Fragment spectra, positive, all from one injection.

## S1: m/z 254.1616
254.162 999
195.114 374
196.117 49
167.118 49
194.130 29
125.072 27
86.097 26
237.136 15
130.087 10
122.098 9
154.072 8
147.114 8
Likely formula C11H19N5O2 ([M+H]+, ion C11H20N5O2+). Class: Carboxylic acids and derivatives. (p = 0.95). Retention 1.5 min.
Ranked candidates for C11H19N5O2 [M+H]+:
- Verpacamide A, NC(N)=NCCCC1NC(=O)C2CCCN2C1=O: 0.59
- other: 0.41

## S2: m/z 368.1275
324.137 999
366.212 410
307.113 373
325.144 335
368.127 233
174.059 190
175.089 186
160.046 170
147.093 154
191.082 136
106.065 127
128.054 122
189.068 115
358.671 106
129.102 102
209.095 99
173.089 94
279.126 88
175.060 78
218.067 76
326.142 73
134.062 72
Likely formula C16H21N3O5S ([M+H]+, ion C16H22N3O5S+). Class: Carboxylic acids and derivatives. (p = 0.91). Retention 1.8 min.
Ranked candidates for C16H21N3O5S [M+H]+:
- CC1(C)SC(C(NC(=O)C(N)c2ccccc2)C(=O)O)NC1C(=O)O: 0.51
- other: 0.49

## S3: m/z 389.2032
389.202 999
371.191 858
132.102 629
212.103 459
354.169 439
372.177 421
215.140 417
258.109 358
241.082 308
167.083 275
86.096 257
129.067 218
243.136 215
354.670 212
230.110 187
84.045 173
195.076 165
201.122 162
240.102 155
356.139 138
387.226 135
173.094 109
Likely formula C16H28N4O7 ([M+H]+, ion C16H29N4O7+). (p = 0.96). Retention 1.9 min.

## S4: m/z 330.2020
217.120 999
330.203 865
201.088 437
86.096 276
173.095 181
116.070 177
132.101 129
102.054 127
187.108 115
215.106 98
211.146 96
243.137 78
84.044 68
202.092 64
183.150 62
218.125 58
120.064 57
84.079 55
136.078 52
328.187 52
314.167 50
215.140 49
Likely formula C15H27N3O5 ([M+H]+, ion C15H28N3O5+). (p = 0.97). Retention 1.9 min.
Ranked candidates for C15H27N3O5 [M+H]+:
- Ile-Pro-Thr, CCC(C)C(N)C(=O)N1CCCC1C(=O)NC(C(=O)O)C(C)O: 0.20
- Leu-Pro-Thr, CC(C)CC(N)C(=O)N1CCCC1C(=O)NC(C(=O)O)C(C)O: 0.06
- Ile-Thr-Pro, CCC(C)C(N)C(=O)NC(C(=O)N1CCCC1C(=O)O)C(C)O: 0.03
- other: 0.71

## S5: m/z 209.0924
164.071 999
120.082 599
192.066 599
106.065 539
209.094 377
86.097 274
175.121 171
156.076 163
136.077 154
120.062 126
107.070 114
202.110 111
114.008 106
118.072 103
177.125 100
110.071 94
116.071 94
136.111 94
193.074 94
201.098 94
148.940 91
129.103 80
Ion formula probably C10H13N2O3+. (p = 0.83). Retention 2.0 min.

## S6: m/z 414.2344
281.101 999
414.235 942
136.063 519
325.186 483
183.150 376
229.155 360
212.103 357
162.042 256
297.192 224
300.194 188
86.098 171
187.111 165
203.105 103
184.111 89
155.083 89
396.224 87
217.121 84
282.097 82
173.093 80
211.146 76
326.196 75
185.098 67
Likely formula C18H31N5O6 ([M+H]+, ion C18H32N5O6+). Class: Polypeptides. (p = 0.95). Retention 2.1 min.
Ranked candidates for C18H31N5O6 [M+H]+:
- CCC(C)C(NC(=O)C1CCCN1C(=O)C(N)CC(N)=O)C(=O)NC(C)C(=O)O (in silico): 0.05
- CC(C)CC(NC(=O)C1CCCN1C(=O)CNC(=O)CN)C(=O)NC(C)C(=O)O: 0.04
- CC(C)CC(NC(=O)C1CCCN1C(=O)C(N)CC(N)=O)C(=O)NC(C)C(=O)O (in silico): 0.03
- other: 0.88

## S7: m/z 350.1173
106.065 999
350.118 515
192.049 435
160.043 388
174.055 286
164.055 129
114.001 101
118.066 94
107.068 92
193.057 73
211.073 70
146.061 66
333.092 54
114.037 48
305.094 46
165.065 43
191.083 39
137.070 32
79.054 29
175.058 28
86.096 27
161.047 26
Level 2: Ampicillin | C16H19N3O4S | [M+H]+ | CC1(C)SC2C(NC(=O)C(N)c3ccccc3)C(=O)N2C1C(=O)O Regioisomers cannot be ruled out by MS2. Belongs to Lactams. Retention 2.3 min.

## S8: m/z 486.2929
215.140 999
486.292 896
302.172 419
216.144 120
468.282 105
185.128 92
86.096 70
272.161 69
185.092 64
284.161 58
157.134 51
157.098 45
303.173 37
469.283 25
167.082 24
Likely formula C22H39N5O7 ([M+H]+, ion C22H40N5O7+). Class: Polypeptides. (p = 0.98). Retention 2.4 min.
Ranked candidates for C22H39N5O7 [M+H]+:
- CC(C)CC(N)C(=O)NC(C)C(=O)NC(CO)C(=O)N1CCCC1C(=O)NC(C(=O)O)C(C)C (in silico): 0.09
- CC(C)CC(NC(=O)C(C)N)C(=O)NC(CO)C(=O)N1CCCC1C(=O)NC(C(=O)O)C(C)C (in silico): 0.03
- other: 0.88

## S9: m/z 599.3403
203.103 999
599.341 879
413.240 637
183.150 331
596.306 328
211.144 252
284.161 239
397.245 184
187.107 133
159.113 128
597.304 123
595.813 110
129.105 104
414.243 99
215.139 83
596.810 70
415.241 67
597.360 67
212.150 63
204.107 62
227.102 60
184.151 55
Likely formula C27H46N6O9 ([M+H]+, ion C27H47N6O9+). Class: Polypeptides. (p = 0.94). Retention 2.5 min.

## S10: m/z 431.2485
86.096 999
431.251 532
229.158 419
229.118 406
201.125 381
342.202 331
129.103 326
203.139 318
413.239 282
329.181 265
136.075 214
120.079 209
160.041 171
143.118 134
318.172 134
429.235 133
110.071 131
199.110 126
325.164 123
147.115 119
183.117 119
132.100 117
Likely formula C19H34N4O7 ([M+H]+, ion C19H35N4O7+). (p = 0.93). Retention 2.5 min.

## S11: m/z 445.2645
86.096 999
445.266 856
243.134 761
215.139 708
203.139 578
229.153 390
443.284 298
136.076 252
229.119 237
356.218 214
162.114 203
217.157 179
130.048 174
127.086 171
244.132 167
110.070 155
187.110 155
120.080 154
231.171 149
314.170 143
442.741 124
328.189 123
Likely formula C20H36N4O7 ([M+H]+, ion C20H37N4O7+). (p = 0.94). Retention 2.6 min.

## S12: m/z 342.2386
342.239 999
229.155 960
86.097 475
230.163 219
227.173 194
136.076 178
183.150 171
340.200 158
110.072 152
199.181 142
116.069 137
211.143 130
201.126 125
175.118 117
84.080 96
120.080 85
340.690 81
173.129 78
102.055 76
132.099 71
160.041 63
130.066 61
Likely formula C17H31N3O4 ([M+H]+, ion C17H32N3O4+). (p = 0.96). Retention 2.6 min.

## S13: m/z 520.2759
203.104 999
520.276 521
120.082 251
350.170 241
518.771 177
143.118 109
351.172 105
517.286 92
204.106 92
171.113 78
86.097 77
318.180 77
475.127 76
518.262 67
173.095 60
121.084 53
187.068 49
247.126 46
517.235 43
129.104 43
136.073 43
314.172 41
Likely formula C25H37N5O7 ([M+H]+, ion C25H38N5O7+). Class: Polypeptides. (p = 0.93). Retention 2.6 min.

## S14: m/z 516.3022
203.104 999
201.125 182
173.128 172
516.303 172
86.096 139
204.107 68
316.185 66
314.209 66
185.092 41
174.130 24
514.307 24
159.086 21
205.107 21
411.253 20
Likely formula C23H41N5O8 ([M+H]+, ion C23H42N5O8+). Class: Polypeptides. (p = 0.96). Retention 2.8 min.

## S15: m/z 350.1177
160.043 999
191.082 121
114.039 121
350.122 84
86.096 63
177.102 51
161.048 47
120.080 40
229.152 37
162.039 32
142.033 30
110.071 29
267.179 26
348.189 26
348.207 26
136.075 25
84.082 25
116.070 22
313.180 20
Likely formula C16H19N3O4S ([M+H]+, ion C16H20N3O4S+). (p = 0.95). Retention 2.8 min.
Ranked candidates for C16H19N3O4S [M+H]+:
- Ampicillin, CC1(C)SC2C(NC(=O)C(N)c3ccccc3)C(=O)N2C1C(=O)O: 0.30
- CC1(C)SC(C2NC(=O)C(c3ccccc3)NC2=O)NC1C(=O)O: 0.13
- other: 0.57

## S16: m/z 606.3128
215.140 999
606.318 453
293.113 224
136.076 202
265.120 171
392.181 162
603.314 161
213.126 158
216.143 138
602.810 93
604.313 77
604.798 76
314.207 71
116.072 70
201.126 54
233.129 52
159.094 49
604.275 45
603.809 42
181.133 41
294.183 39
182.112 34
Likely formula C29H43N5O9 ([M+H]+, ion C29H44N5O9+). (p = 0.94). Retention 2.8 min.
Ranked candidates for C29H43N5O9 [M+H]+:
- CC(C)C(NC(=O)C1CCCN1C(=O)C(NC(=O)C(CCC(=O)O)NC(=O)C(N)Cc1ccc(O)cc1)C(C)C)C(=O)O (in silico): 0.17
- other: 0.83

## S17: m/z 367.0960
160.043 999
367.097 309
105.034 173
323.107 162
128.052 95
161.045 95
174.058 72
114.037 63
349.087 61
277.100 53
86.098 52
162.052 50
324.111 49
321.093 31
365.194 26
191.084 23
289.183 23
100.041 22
Likely formula C16H18N2O6S ([M+H]+, ion C16H19N2O6S+). (p = 0.96). Retention 3.3 min.
Ranked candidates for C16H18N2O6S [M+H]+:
- CC1(C)SC(C(NC(=O)C(=O)c2ccccc2)C(=O)O)NC1C(=O)O (in silico): 0.15
- CC1(C)SC(C(=O)C(NC(=O)c2ccccc2)C(=O)O)NC1C(=O)O (in silico): 0.06
- other: 0.79

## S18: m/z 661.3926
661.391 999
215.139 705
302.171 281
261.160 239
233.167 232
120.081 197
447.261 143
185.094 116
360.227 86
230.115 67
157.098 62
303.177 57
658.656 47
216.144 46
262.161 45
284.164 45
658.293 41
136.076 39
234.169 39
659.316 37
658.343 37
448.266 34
Likely formula C33H52N6O8 ([M+H]+, ion C33H53N6O8+). Class: Polypeptides. (p = 0.95). Retention 3.4 min.
Ranked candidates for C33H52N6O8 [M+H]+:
- CC(C)CC(NC(=O)C(N)Cc1ccccc1)C(=O)NC(C(=O)NC(CO)C(=O)N1CCCC1C(=O)NC(C(=O)O)C(C)C)C(C)C (in silico): 0.09
- CCC(C)C(NC(=O)C(N)Cc1ccccc1)C(=O)NC(C(=O)NC(CO)C(=O)N1CCCC1C(=O)NC(C(=O)O)C(C)C)C(C)C (in silico): 0.05
- other: 0.86

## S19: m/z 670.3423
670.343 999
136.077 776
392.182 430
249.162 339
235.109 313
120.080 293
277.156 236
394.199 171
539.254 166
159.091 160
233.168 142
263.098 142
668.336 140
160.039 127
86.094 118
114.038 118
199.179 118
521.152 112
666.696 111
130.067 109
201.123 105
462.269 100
C38H43F3N7O+ fits the precursor and fragments; [M+H]+ of C38H42F3N7O. Structure not assigned. Retention 3.9 min.

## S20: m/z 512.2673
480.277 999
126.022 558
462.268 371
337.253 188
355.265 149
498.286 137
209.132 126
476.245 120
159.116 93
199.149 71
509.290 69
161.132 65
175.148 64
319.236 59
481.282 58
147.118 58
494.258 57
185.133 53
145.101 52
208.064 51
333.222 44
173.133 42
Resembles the [M+H-H2O]+ spectrum of taurohyocholic acid (CC(CCC(=O)NCCS(=O)(=O)O)C1CCC2C3C(O)C(O)C4CC(O)CCC4(C)C3CCC12C, m/z 498.2884); the precursor differs by +O -H2. Ion formula C26H42NO7S+. Treat the relationship as a lead only. Retention 4.0 min.

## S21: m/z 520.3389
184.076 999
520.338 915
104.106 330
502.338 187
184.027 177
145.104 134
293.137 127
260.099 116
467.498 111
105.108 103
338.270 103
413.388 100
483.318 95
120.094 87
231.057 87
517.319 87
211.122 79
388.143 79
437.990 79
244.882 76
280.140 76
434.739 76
The ion is C26H51NO7P+. Class: Glycerophospholipids. (p = 0.93). Retention 7.2 min.

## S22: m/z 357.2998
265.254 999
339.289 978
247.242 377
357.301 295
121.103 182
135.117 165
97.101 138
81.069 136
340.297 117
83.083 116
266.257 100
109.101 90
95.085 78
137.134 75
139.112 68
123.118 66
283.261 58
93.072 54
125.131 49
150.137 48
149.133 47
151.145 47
[M+H]+ of MG 18:1, C21H40O4. (p = 0.93). Retention 9.6 min.

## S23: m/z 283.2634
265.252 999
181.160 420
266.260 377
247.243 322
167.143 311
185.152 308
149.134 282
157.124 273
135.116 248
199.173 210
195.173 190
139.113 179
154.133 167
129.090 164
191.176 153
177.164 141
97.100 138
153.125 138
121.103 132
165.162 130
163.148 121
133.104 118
Likely formula C18H34O2 ([M+H]+, ion C18H35O2+). (p = 0.93). Retention 10.4 min.

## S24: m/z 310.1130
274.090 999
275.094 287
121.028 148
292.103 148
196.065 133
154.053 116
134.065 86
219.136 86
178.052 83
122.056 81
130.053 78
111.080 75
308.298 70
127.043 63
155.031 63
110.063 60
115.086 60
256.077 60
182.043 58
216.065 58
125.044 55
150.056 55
Likely formula C11H19NO9 ([M+H]+, ion C11H20NO9+). (p = 0.90). Retention 11.4 min.
Ranked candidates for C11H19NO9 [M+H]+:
- N-acetylneuraminate, CC(=O)NC1C(O)CC(O)(C(=O)O)OC1C(O)C(O)CO: 0.25
- Aceneuramic acid, CC(=O)NC(C(O)CC(=O)C(=O)O)C(O)C(O)C(O)CO: 0.16
- CC(=O)NC(C(O)C(O)CO)C1OC(O)(C(=O)O)CC1O: 0.07
- CC(=O)NC1C(O)CC2(OC1C(O)C(O)CO)OC2(O)O: 0.07
- other: 0.45

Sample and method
Source: Mus musculus
Instrument: maXis
Study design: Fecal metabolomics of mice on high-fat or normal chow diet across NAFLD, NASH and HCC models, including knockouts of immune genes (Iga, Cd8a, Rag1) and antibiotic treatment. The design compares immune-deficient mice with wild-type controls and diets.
Material: feces
Health: NASH, obesity, HCC,CD8KO, ABX
Strain: C57Bl/6
Extract: ethanol-water (9:1)
Antibiotics: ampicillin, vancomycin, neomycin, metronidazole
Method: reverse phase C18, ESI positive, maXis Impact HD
Genotype: Cd8a knockout
Time: 11 months
Treatment: high-fat diet
Data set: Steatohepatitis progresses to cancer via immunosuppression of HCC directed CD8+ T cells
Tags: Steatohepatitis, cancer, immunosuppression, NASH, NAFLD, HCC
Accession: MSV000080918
